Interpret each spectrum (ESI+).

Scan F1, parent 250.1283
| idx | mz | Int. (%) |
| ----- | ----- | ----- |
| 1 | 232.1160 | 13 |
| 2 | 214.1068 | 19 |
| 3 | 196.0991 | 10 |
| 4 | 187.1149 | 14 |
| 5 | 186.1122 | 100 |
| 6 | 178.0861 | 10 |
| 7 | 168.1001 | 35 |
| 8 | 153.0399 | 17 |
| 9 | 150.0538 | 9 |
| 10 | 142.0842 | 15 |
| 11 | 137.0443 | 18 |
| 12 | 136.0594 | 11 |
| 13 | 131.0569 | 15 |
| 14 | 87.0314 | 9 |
C10H20NO6+; most likely C10H19NO6 as [M+H]+. No structure assigned. Elutes at 18 s.
Annotated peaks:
- m/z 136.0594 C4H10NO4+
- m/z 137.0443 C4H9O5+
- m/z 142.0842 C7H12NO2+
- m/z 150.0538 C8H8NO2+
- m/z 168.1001 C9H14NO2+ (CH6O4 lost)
- m/z 178.0861 C10H12NO2+ (H8O4 lost)
- m/z 186.1122 C9H16NO3+ (CH2O2 + H2O lost)
- m/z 214.1068 C10H16NO4+ (2 H2O lost)
- m/z 232.1160 C10H18NO5+ (H2O lost)

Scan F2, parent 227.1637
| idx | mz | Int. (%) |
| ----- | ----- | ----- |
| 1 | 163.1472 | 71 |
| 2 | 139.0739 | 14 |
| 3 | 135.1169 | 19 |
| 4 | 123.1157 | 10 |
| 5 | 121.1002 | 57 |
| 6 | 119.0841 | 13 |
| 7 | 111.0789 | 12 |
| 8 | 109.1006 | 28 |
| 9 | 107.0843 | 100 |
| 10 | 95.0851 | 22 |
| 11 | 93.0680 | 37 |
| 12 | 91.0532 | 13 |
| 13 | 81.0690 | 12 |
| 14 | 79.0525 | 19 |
Composition C13H23O3+; not identified further. Elutes at 196 s.
Annotated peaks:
- m/z 79.0525 C6H7+
- m/z 81.0690 C6H9+
- m/z 91.0532 C7H7+
- m/z 93.0680 C7H9+
- m/z 95.0851 C7H11+
- m/z 107.0843 C8H11+
- m/z 109.1006 C8H13+
- m/z 111.0789 C7H11O+
- m/z 119.0841 C9H11+
- m/z 121.1002 C9H13+
- m/z 123.1157 C9H15+
- m/z 135.1169 C10H15+ (C3H8O3 lost)
- m/z 139.0739 C8H11O2+ (C5H12O lost)
- m/z 163.1472 C12H19+ (CH2O2 + H2O lost)

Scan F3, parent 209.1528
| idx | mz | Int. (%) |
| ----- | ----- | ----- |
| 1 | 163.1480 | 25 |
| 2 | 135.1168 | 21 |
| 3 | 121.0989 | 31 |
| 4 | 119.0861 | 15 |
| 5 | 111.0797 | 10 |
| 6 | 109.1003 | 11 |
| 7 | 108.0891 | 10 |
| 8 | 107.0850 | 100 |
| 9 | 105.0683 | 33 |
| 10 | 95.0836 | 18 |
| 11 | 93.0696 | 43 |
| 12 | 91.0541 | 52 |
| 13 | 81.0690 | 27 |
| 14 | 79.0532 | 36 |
Composition C13H21O2+; not identified further. Elutes at 196 s.
Annotated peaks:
- m/z 79.0532 C6H7+
- m/z 81.0690 C6H9+
- m/z 91.0541 C7H7+
- m/z 93.0696 C7H9+
- m/z 95.0836 C7H11+
- m/z 105.0683 C8H9+
- m/z 107.0850 C8H11+
- m/z 109.1003 C8H13+
- m/z 111.0797 C7H11O+ (C6H10O lost)
- m/z 135.1168 C10H15+ (C3H6O2 lost)
- m/z 163.1480 C12H19+ (CH2O2 lost)

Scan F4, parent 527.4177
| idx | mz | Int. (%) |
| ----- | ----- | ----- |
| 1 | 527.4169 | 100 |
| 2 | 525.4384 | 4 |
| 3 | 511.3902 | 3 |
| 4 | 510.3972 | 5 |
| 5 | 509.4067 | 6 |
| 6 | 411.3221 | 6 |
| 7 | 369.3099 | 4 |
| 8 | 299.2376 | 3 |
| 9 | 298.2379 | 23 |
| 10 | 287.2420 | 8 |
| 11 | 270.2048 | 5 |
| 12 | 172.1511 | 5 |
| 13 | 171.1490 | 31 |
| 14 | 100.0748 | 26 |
C28H55N4O5+; most likely C28H54N4O5 as [M+H]+. No structure assigned. Elutes at 263 s.
Annotated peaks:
- m/z 100.0748 C5H10NO+
- m/z 171.1490 C9H19N2O+
- m/z 270.2048 C15H28NO3+
- m/z 287.2420 C14H31N4O2+
- m/z 298.2379 C17H32NO3+
- m/z 509.4067 C28H53N4O4+ (H2O lost)
- m/z 527.4169 precursor

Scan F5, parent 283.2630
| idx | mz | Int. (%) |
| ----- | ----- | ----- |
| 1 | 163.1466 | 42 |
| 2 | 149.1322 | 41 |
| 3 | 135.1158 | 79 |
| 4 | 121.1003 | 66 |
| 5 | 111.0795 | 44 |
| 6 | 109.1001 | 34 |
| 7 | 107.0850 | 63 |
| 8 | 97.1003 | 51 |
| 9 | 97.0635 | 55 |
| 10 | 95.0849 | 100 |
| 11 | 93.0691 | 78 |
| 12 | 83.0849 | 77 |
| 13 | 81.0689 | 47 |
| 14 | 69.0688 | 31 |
Composition C18H35O2+; not identified further. Elutes at 420 s.
Annotated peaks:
- m/z 69.0688 C5H9+
- m/z 81.0689 C6H9+
- m/z 83.0849 C6H11+
- m/z 93.0691 C7H9+
- m/z 95.0849 C7H11+
- m/z 97.0635 C6H9O+
- m/z 97.1003 C7H13+
- m/z 107.0850 C8H11+
- m/z 109.1001 C8H13+
- m/z 111.0795 C7H11O+
- m/z 121.1003 C9H13+
- m/z 135.1158 C10H15+
- m/z 149.1322 C11H17+

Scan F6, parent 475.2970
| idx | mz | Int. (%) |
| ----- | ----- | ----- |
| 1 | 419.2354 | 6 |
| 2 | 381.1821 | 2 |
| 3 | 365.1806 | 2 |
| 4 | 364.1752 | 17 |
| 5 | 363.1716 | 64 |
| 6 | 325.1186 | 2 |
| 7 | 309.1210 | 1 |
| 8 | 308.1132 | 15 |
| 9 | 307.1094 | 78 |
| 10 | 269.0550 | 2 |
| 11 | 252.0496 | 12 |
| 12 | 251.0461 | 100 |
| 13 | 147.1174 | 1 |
C28H44O4P+; most likely C28H43O4P as [M+H]+. No structure assigned. Class: Organic phosphoric acids and derivatives. Elutes at 481 s.
Annotated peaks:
- m/z 307.1094 C16H20O4P+
- m/z 363.1716 C20H28O4P+
Structure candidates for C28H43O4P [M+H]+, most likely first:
- bis(2,4-ditert-butylphenyl) hydrogen phosphate, CC(C)(C)c1ccc(OP(=O)(O)Oc2ccc(C(C)(C)C)cc2C(C)(C)C)c(C(C)(C)C)c1: 0.30
- bis(2,6-ditert-butylphenyl) hydrogen phosphate, CC(C)(C)c1cccc(C(C)(C)C)c1OP(=O)(O)Oc1c(C(C)(C)C)cccc1C(C)(C)C: 0.07
- CC(C)(C)CC(C)(C)c1ccc(OP(=O)(O)Oc2ccc(C(C)(C)CC(C)(C)C)cc2)cc1: 0.04
- bis(3,5-ditert-butylphenyl) hydrogen phosphate, CC(C)(C)c1cc(OP(=O)(O)Oc2cc(C(C)(C)C)cc(C(C)(C)C)c2)cc(C(C)(C)C)c1: 0.03
- not listed: 0.56

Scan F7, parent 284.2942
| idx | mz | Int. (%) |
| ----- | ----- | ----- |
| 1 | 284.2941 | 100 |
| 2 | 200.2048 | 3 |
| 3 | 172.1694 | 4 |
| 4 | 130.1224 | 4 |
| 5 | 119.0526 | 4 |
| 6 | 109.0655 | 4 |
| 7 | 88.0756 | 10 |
C18H38NO+; most likely C18H37NO as [M+H]+. No structure assigned. Elutes at 507 s.
Annotated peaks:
- m/z 88.0756 C4H10NO+
- m/z 130.1224 C7H16NO+
- m/z 172.1694 C10H22NO+
- m/z 284.2941 precursor
Structure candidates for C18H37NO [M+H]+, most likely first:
- Dodecanamide, N-hexyl-, CCCCCCCCCCCC(=O)NCCCCCC: 0.30
- N-undecylheptanamide, CCCCCCCCCCCNC(=O)CCCCCC: 0.18
- N-octyldecanamide, CCCCCCCCCC(=O)NCCCCCCCC: 0.12
- not listed: 0.40

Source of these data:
Species: Ceratotherium simum simum
Mass spectrometer: maXis
Study design: Untargeted LC-MS/MS metabolomics of rhinoceros fecal extracts from a zoo, collected across many animals and time points. The design includes blanks, pooled QC, spiked QC and standard mixes.
Preparation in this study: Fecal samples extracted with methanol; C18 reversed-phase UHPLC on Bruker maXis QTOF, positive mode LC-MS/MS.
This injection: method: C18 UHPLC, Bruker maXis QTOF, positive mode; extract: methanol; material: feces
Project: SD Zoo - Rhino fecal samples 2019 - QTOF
